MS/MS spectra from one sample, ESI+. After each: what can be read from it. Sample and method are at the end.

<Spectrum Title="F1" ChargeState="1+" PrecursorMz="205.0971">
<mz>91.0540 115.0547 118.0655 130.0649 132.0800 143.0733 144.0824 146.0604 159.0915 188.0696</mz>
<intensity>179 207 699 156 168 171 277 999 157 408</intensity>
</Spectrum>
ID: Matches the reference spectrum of Tryptophan. Formula C11H12N2O2, ion [M+H]+, structure NC(Cc1c[nH]c2ccccc12)C(=O)O. Class: Organoheterocyclic compounds / Indoles and derivatives. Retention 77 s.
Annotated peaks: m/z 159.0915 C10H11N2+ tryptophan immonium; m/z 146.0604 C9H8NO+ (loss of C2H5NO); m/z 143.0733 C10H9N+•; m/z 132.0800 C9H10N+ (*Cc1c[nH]c2ccccc12); m/z 130.0649 C9H8N+ indolylmethyl (quinolinium); m/z 118.0655 C8H8N+ (*c1c[nH]c2ccccc12); m/z 115.0547 C9H7+ (loss of C2H6N2O2); m/z 91.0540 C7H7+

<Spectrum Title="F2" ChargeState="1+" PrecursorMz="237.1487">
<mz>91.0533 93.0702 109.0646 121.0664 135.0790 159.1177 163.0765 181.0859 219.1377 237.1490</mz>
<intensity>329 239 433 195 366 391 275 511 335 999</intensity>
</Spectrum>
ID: The ion is C14H21O3+. Retention 435 s.
Annotated peaks: m/z 237.1490 C14H21O3+ (precursor); m/z 219.1377 C14H19O2+ (loss of H2O); m/z 181.0859 C10H13O3+ (loss of C4H8); m/z 163.0765 C10H11O2+ (loss of C4H10O); m/z 159.1177 C12H15+ (loss of C2H6O3); m/z 109.0646 C7H9O+; m/z 93.0702 C7H9+

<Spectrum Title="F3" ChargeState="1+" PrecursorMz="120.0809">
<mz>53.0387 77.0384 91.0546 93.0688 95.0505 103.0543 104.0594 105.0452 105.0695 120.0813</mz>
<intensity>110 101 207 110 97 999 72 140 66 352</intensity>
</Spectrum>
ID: The ion is C8H10N+. Retention 59 s.
Annotated peaks: m/z 120.0813 C8H10N+ (precursor); m/z 103.0543 C8H7+ (loss of NH3); m/z 91.0546 C7H7+ (loss of CH3N); m/z 77.0384 C6H5+ (loss of C2H5N); m/z 53.0387 C4H5+ (loss of C4H5N)

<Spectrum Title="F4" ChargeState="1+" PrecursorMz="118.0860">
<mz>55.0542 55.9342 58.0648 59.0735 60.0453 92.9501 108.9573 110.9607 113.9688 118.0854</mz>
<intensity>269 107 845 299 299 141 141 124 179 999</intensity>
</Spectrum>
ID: The ion is C5H12NO2+. Class: Carboxylic acids and derivatives. Retention 432 s.
Annotated peaks: m/z 118.0854 C5H12NO2+ (precursor); m/z 60.0453 C2H6NO+ (loss of C3H6O); m/z 58.0648 C3H8N+ (loss of C2H4O2); m/z 55.0542 C4H7+ (loss of CH5NO2)

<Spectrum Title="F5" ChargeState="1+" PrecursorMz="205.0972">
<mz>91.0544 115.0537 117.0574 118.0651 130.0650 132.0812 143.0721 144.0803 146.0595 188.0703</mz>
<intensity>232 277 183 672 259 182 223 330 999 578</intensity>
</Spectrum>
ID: Level 2: Tryptophan | C11H12N2O2 | [M+H]+ | NC(Cc1c[nH]c2ccccc12)C(=O)O. Retention 89 s.
Annotated peaks: m/z 188.0703 C11H10NO2+ (loss of NH3); m/z 146.0595 C9H8NO+ (loss of C2H5NO); m/z 144.0803 C10H10N+ (loss of CH3NO2); m/z 132.0812 C9H10N+ (*Cc1c[nH]c2ccccc12); m/z 130.0650 C9H8N+ indolylmethyl (quinolinium); m/z 118.0651 C8H8N+ (*c1c[nH]c2ccccc12); m/z 117.0574 C8H7N+•; m/z 115.0537 C9H7+ (loss of C2H6N2O2); m/z 91.0544 C7H7+

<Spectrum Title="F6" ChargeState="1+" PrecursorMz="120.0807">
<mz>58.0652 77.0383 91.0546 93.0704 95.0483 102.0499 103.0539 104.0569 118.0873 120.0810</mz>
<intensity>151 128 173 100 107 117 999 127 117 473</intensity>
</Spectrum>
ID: The ion is C8H10N+. Retention 60 s.
Annotated peaks: m/z 120.0810 C8H10N+ (precursor); m/z 103.0539 C8H7+ (loss of NH3); m/z 93.0704 C7H9+ (loss of HCN); m/z 91.0546 C7H7+ (loss of CH3N); m/z 77.0383 C6H5+ (loss of C2H5N)

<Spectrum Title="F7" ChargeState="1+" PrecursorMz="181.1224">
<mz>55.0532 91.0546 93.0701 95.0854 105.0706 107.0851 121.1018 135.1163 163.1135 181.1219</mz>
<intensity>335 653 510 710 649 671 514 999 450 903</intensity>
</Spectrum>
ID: C11H17O2+; most likely C11H16O2 as [M+H]+. No structure assigned. Retention 479 s.
Chance of each structure for C11H16O2 [M+H]+: Dihydroactinidiolide, CC1(C)CCCC2(C)OC(=O)C=C12: 0.13; other: 0.87
Annotated peaks: m/z 181.1219 C11H17O2+ (precursor); m/z 135.1163 C10H15+ (loss of CH2O2); m/z 121.1018 C9H13+ (loss of C2H4O2); m/z 107.0851 C8H11+ (loss of C3H6O2); m/z 105.0706 C8H9+ (loss of C3H8O2); m/z 95.0854 C7H11+ (loss of C4H6O2); m/z 93.0701 C7H9+ (loss of C4H8O2); m/z 91.0546 C7H7+ (loss of C4H10O2)

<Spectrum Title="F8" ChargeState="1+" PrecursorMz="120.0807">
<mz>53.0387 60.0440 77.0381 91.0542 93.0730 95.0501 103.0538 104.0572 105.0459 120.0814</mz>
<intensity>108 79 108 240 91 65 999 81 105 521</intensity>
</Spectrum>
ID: The ion is C8H10N+. Retention 58 s.
Annotated peaks: m/z 120.0814 C8H10N+ (precursor); m/z 103.0538 C8H7+ (loss of NH3); m/z 91.0542 C7H7+ (loss of CH3N); m/z 77.0381 C6H5+ (loss of C2H5N); m/z 53.0387 C4H5+ (loss of C4H5N)

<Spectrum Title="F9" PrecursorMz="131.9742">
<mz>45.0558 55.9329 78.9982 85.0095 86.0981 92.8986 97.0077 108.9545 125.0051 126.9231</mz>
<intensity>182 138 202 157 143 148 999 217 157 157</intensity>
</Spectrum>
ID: Not annotated. Retention 415 s.

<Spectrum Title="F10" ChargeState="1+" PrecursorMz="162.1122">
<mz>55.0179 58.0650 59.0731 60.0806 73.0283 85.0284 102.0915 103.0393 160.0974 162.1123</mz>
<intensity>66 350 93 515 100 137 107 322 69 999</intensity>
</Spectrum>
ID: Level 3: C7H15NO3 | [M+H]+ | Carnitine or isomer | C[N+](C)(C)CC(O)CC(=O)[O-]. Retention 44 s.
Annotated peaks: m/z 162.1123 C7H16NO3+ (precursor); m/z 103.0393 C4H7O3+ (loss of C3H9N); m/z 102.0915 C5H12NO+ (loss of C2H4O2); m/z 85.0284 C4H5O2+ (loss of C3H11NO); m/z 60.0806 C3H10N+; m/z 58.0650 C3H8N+

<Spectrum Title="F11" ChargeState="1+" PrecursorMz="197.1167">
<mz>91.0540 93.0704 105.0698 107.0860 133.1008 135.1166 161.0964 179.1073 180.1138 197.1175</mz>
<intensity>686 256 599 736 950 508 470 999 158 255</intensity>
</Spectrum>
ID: Neutral formula C11H16O3 ([M+H]+); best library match Loliolide, SMILES CC1(C)CC(O)CC2(C)OC(=O)C=C12. No standard was run, so an isomer is possible. Retention 377 s.
Annotated peaks: m/z 197.1175 C11H17O3+ (precursor); m/z 180.1138 C11H16O2+•; m/z 179.1073 C11H15O2+ (loss of H2O); m/z 161.0964 C11H13O+ (loss of 2 H2O); m/z 135.1166 C10H15+ (loss of CH2O3); m/z 133.1008 C10H13+ (loss of CH2O2 + H2O); m/z 107.0860 C8H11+ (loss of C3H6O3); m/z 105.0698 C8H9+ (loss of C3H8O3); m/z 93.0704 C7H9+; m/z 91.0540 C7H7+

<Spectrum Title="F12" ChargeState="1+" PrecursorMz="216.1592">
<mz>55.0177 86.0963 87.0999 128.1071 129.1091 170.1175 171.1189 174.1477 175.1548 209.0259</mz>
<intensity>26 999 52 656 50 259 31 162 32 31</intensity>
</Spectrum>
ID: [M+H]+ of Ethyl 3-(N-butylacetamido)propionate (C11H21NO3); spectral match. CCCCN(CCC(=O)OCC)C(C)=O Isomers are not excluded. Retention 457 s.
Annotated peaks: m/z 170.1175 C9H16NO2+ (loss of C2H6O); m/z 128.1071 C7H14NO+ (*CN(CCCC)C(C)=O); m/z 86.0963 C5H12N+

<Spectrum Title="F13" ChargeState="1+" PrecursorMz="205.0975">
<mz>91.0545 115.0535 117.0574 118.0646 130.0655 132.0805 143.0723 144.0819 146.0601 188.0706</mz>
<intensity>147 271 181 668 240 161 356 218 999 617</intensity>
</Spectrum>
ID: C11H12N2O2, seen as [M+H]+. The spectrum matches Tryptophan, NC(Cc1c[nH]c2ccccc12)C(=O)O (MSI level 2). No standard was run, so an isomer is possible. Retention 88 s.
Annotated peaks: m/z 188.0706 C11H10NO2+ (loss of NH3); m/z 146.0601 C9H8NO+ (loss of C2H5NO); m/z 144.0819 C10H10N+ (loss of CH3NO2); m/z 143.0723 C10H9N+•; m/z 132.0805 C9H10N+ (*Cc1c[nH]c2ccccc12); m/z 130.0655 C9H8N+ indolylmethyl (quinolinium); m/z 118.0646 C8H8N+ (*c1c[nH]c2ccccc12); m/z 117.0574 C8H7N+•; m/z 115.0535 C9H7+ (loss of C2H6N2O2); m/z 91.0545 C7H7+

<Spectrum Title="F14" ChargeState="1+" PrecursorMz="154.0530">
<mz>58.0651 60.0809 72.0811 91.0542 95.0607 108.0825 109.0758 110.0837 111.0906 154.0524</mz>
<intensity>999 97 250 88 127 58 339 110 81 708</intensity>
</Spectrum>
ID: C4H12NO3S+; most likely C4H11NO3S as [M+H]+. No structure assigned. Retention 49 s.
Chance of each structure for C4H11NO3S [M+H]+: 2-(ethylamino)ethanesulfonic acid, CCNCCS(=O)(=O)O: 0.23; 2-(Dimethylamino)ethanesulfonic acid, CN(C)CCS(=O)(=O)O: 0.13; other: 0.64
Annotated peaks: m/z 154.0524 C4H12NO3S+ (precursor); m/z 72.0811 C4H10N+ (loss of H2O3S); m/z 60.0809 C3H10N+ (loss of CH2O3S); m/z 58.0651 C3H8N+ (loss of CH4O3S)

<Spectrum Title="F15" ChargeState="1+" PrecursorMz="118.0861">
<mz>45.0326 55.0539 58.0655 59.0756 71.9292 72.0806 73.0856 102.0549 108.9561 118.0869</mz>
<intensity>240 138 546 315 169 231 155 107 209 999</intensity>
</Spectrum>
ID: The ion is C5H12NO2+. Class: Carboxylic acids and derivatives. Retention 323 s.
Annotated peaks: m/z 118.0869 C5H12NO2+ (precursor); m/z 102.0549 C4H8NO2+ (loss of CH4); m/z 72.0806 C4H10N+ (loss of CH2O2); m/z 58.0655 C3H8N+ (loss of C2H4O2); m/z 55.0539 C4H7+ (loss of CH5NO2); m/z 45.0326 C2H5O+ (loss of C3H7NO)

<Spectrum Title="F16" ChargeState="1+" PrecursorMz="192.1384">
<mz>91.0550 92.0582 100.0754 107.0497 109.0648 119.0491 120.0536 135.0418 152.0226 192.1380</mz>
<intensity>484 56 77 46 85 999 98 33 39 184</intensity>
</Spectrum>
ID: The ion is C12H18NO+. Class: Benzene and substituted derivatives. Retention 479 s.
Annotated peaks: m/z 192.1380 C12H18NO+ (precursor); m/z 119.0491 C8H7O+ (loss of C4H11N); m/z 109.0648 C7H9O+ (loss of C5H9N); m/z 107.0497 C7H7O+ (loss of C5H11N); m/z 100.0754 C5H10NO+ (loss of C7H8); m/z 91.0550 C7H7+

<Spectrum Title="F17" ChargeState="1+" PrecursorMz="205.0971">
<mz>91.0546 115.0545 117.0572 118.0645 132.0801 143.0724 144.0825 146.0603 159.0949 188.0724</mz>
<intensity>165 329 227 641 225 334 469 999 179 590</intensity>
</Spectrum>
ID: [M+H]+, C11H12N2O2, NC(Cc1c[nH]c2ccccc12)C(=O)O, Tryptophan [level 2] Regioisomers cannot be ruled out by MS2. Retention 76 s.
Annotated peaks: m/z 146.0603 C9H8NO+ (loss of C2H5NO); m/z 143.0724 C10H9N+•; m/z 132.0801 C9H10N+ (*Cc1c[nH]c2ccccc12); m/z 118.0645 C8H8N+ (*c1c[nH]c2ccccc12); m/z 117.0572 C8H7N+•; m/z 115.0545 C9H7+ (loss of C2H6N2O2); m/z 91.0546 C7H7+

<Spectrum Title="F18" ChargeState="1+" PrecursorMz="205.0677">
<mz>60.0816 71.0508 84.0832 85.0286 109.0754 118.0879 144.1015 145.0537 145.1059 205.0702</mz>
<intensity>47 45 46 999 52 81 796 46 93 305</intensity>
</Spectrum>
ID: C6H14NaO6+; most likely C6H14O6 as [M+Na]+. No structure assigned. Another ion of the same compound would help confirm this. Retention 48 s.
Annotated peaks: m/z 205.0702 C6H14NaO6+ (precursor); m/z 85.0286 C4H5O2+

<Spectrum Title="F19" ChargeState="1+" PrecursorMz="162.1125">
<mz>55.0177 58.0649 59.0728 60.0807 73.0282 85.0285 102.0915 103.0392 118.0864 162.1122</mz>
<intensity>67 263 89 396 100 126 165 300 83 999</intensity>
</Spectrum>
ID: The ion is C7H16NO3+. Retention 46 s.
Annotated peaks: m/z 162.1122 C7H16NO3+ (precursor); m/z 118.0864 C5H12NO2+ (loss of C2H4O); m/z 103.0392 C4H7O3+ (loss of C3H9N); m/z 102.0915 C5H12NO+ (loss of C2H4O2); m/z 85.0285 C4H5O2+ (loss of C3H11NO); m/z 73.0282 C3H5O2+ (loss of C4H11NO); m/z 60.0807 C3H10N+; m/z 58.0649 C3H8N+; m/z 55.0177 C3H3O+

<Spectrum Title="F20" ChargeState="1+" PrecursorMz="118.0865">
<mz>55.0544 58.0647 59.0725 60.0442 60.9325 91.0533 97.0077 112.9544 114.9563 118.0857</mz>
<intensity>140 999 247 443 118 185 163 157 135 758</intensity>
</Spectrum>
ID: The ion is C5H12NO2+. Retention 479 s.
Annotated peaks: m/z 118.0857 C5H12NO2+ (precursor); m/z 60.0442 C2H6NO+ (loss of C3H6O); m/z 58.0647 C3H8N+ (loss of C2H4O2); m/z 55.0544 C4H7+ (loss of CH5NO2)

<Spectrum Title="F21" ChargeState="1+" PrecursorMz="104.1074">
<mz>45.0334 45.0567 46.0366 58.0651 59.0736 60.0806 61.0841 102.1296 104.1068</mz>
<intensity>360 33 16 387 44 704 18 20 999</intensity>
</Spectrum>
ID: The ion is C5H14NO+. Class: Organonitrogen compounds. Retention 42 s.
Annotated peaks: m/z 104.1068 C5H14NO+ (precursor); m/z 60.0806 C3H10N+ (loss of C2H4O); m/z 58.0651 C3H8N+ (loss of C2H6O); m/z 45.0334 C2H5O+ (loss of C3H9N)

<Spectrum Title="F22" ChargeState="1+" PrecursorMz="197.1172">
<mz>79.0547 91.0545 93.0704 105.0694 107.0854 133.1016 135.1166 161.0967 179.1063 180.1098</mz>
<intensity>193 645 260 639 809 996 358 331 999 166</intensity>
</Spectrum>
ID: [M+H]+ of C11H16O3. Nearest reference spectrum Loliolide, CC1(C)CC(O)CC2(C)OC(=O)C=C12; the fit is partial, so an isomer is as likely. Retention 375 s.
Annotated peaks: m/z 179.1063 C11H15O2+ (loss of H2O); m/z 161.0967 C11H13O+ (loss of 2 H2O); m/z 135.1166 C10H15+ (loss of CH2O3); m/z 133.1016 C10H13+ (loss of CH2O2 + H2O); m/z 107.0854 C8H11+ (loss of C3H6O3); m/z 105.0694 C8H9+ (loss of C3H8O3); m/z 93.0704 C7H9+; m/z 91.0545 C7H7+; m/z 79.0547 C6H7+

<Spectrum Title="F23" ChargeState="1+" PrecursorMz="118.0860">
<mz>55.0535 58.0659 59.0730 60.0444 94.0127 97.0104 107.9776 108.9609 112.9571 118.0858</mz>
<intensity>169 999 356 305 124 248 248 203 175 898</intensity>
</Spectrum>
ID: The ion is C5H12NO2+. Class: Carboxylic acids and derivatives. Retention 116 s.
Annotated peaks: m/z 118.0858 C5H12NO2+ (precursor); m/z 60.0444 C2H6NO+ (loss of C3H6O); m/z 58.0659 C3H8N+ (loss of C2H4O2); m/z 55.0535 C4H7+ (loss of CH5NO2)

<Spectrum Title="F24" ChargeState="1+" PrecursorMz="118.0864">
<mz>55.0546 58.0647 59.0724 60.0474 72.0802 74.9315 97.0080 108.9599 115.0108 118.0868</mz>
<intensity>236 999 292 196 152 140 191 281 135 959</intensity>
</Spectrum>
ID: The ion is C5H12NO2+. Retention 249 s.
Annotated peaks: m/z 118.0868 C5H12NO2+ (precursor); m/z 72.0802 C4H10N+ (loss of CH2O2); m/z 58.0647 C3H8N+ (loss of C2H4O2); m/z 55.0546 C4H7+ (loss of CH5NO2)

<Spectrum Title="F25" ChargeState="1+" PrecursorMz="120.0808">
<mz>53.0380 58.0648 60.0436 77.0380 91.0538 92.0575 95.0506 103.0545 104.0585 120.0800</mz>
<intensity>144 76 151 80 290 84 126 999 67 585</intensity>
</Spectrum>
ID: The ion is C8H10N+. Retention 57 s.
Annotated peaks: m/z 120.0800 C8H10N+ (precursor); m/z 103.0545 C8H7+ (loss of NH3); m/z 91.0538 C7H7+ (loss of CH3N); m/z 77.0380 C6H5+ (loss of C2H5N); m/z 53.0380 C4H5+ (loss of C4H5N)

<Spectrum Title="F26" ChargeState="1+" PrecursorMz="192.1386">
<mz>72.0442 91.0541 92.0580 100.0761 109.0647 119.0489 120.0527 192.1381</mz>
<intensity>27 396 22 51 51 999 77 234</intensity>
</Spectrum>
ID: DEET, C12H17NO, [M+H]+, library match (level 2). SMILES c1ccc(C(=O)N(CC)CC)cc1C. Belongs to Benzenoids / Benzene and substituted derivatives. Retention 481 s.
Annotated peaks: m/z 192.1381 C12H18NO+ (precursor); m/z 119.0489 C8H7O+ (*C(=O)c1cccc(C)c1); m/z 109.0647 C7H9O+ (loss of C5H9N); m/z 100.0761 C5H10NO+ (*C(=O)N(CC)CC); m/z 91.0541 C7H7+ (*c1cccc(C)c1); m/z 72.0442 C3H6NO+

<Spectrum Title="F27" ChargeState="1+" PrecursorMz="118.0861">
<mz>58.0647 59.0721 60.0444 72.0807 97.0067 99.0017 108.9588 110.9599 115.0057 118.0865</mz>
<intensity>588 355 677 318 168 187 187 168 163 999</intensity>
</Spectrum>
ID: The ion is C5H12NO2+. Retention 456 s.
Annotated peaks: m/z 118.0865 C5H12NO2+ (precursor); m/z 72.0807 C4H10N+ (loss of CH2O2); m/z 60.0444 C2H6NO+ (loss of C3H6O); m/z 58.0647 C3H8N+ (loss of C2H4O2)

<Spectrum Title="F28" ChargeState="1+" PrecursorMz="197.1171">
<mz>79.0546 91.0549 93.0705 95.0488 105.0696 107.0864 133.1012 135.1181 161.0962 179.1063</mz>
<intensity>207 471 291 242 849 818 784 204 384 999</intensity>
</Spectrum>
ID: C11H17O3+; most likely C11H16O3 as [M+H]+. No structure assigned. Retention 356 s.
Chance of each structure for C11H16O3 [M+H]+: Loliolide, CC1(C)CC(O)CC2(C)OC(=O)C=C12: 0.48; 2-hydroxy-8-methyl-10-oxatricyclo[5.4.0.04,8]undecan-9-one, CC12C(=O)OCC3C(O)CC1CCC32: 0.08; 8-hydroxy-5,5-dimethyl-4-oxatricyclo[5.2.1.02,6]decan-3-one, CC1(C)OC(=O)C2C3CC(O)C(C3)C21: 0.06; CC(C)(O)C1C2CC3OC(=O)C1C3C2: 0.03; other: 0.35
Annotated peaks: m/z 179.1063 C11H15O2+ (loss of H2O); m/z 161.0962 C11H13O+ (loss of 2 H2O); m/z 133.1012 C10H13+ (loss of CH2O2 + H2O); m/z 107.0864 C8H11+ (loss of C3H6O3); m/z 105.0696 C8H9+ (loss of C3H8O3); m/z 95.0488 C6H7O+; m/z 93.0705 C7H9+; m/z 91.0549 C7H7+; m/z 79.0546 C6H7+

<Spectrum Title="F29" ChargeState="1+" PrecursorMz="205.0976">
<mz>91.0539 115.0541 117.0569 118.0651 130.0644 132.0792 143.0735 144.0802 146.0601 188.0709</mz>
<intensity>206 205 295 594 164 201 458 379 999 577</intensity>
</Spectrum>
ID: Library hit: Tryptophan; C11H12N2O2; [M+H]+; NC(Cc1c[nH]c2ccccc12)C(=O)O. Retention 78 s.
Annotated peaks: m/z 188.0709 C11H10NO2+ (loss of NH3); m/z 146.0601 C9H8NO+ (loss of C2H5NO); m/z 144.0802 C10H10N+ (loss of CH3NO2); m/z 143.0735 C10H9N+•; m/z 130.0644 C9H8N+ indolylmethyl (quinolinium); m/z 118.0651 C8H8N+ (*c1c[nH]c2ccccc12); m/z 117.0569 C8H7N+•; m/z 115.0541 C9H7+ (loss of C2H6N2O2); m/z 91.0539 C7H7+

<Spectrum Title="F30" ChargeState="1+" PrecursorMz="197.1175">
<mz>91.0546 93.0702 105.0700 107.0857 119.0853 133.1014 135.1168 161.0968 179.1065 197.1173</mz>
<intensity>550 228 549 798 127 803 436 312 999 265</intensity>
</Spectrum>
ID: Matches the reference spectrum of Loliolide. Formula C11H16O3, ion [M+H]+, structure CC1(C)CC(O)CC2(C)OC(=O)C=C12. Class: Organoheterocyclic compounds / Benzofurans. Retention 376 s.
Annotated peaks: m/z 197.1173 C11H17O3+ (precursor); m/z 179.1065 C11H15O2+ (loss of H2O); m/z 161.0968 C11H13O+ (loss of 2 H2O); m/z 135.1168 C10H15+ (loss of CH2O3); m/z 133.1014 C10H13+ (loss of CH2O2 + H2O); m/z 119.0853 C9H11+ (loss of C2H6O3); m/z 107.0857 C8H11+ (loss of C3H6O3); m/z 105.0700 C8H9+ (loss of C3H8O3); m/z 93.0702 C7H9+; m/z 91.0546 C7H7+

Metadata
Organism: Dictyotales
MS platform: UHPLC-ESI-MS qTof
Study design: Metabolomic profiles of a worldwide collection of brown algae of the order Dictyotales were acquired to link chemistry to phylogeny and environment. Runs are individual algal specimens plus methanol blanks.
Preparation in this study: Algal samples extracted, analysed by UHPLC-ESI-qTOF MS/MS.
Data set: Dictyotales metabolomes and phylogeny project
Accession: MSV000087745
